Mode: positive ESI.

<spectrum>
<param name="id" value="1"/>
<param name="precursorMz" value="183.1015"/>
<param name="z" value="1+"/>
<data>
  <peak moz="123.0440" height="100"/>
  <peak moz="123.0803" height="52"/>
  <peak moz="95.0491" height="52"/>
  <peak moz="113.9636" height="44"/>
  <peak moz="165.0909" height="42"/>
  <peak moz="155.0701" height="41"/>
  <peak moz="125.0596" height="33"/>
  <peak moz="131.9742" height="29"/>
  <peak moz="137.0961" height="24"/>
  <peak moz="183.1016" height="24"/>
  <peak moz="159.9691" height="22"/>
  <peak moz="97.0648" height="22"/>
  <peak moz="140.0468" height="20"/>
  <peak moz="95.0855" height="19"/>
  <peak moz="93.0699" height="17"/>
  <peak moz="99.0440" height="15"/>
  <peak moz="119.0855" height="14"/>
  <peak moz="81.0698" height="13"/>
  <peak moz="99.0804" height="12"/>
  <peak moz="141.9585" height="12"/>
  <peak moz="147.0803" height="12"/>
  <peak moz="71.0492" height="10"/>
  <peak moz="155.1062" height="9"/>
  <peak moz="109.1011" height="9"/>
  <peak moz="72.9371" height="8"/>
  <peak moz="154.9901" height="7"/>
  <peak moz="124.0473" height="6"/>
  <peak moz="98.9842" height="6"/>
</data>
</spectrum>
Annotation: Ion formula C10H15O3+; adduct and structure open. Estimated probability 0.99. It comes off at 209 s.
Peak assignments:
  71.0492 = C4H7O+
  81.0698 = C6H9+
  93.0699 = C7H9+ (C3H6O3 lost)
  95.0491 = C6H7O+ (C4H8O2 lost)
  95.0855 = C7H11+ (C3H4O3 lost)
  97.0648 = C6H9O+ (C4H6O2 lost)
  99.0440 = C5H7O2+ (C5H8O lost)
  99.0804 = C6H11O+ (C4H4O2 lost)
  109.1011 = C8H13+ (C2H2O3 lost)
  119.0855 = C9H11+ (CH2O2 + H2O lost)
  123.0440 = C7H7O2+ (C3H8O lost)
  123.0803 = C8H11O+ (C2H4O2 lost)
  125.0596 = C7H9O2+ (C3H6O lost)
  137.0961 = C9H13O+ (CH2O2 lost)
  140.0468 = C7H8O3+•
  147.0803 = C10H11O+ (2 H2O lost)
  155.0701 = C8H11O3+ (C2H4 lost)
  155.1062 = C9H15O2+ (CO lost)
  165.0909 = C10H13O2+ (H2O lost)
  183.1016 = C10H15O3+ (precursor)

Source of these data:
Source given for the study: built environment
Instrument: Q Exactive
Method: C18 positive ESI Q Exactive Plus
Material: metal surface swab
Setting: research building
Surface location: garbage_can
Extract: 50% ethanol
Dataset: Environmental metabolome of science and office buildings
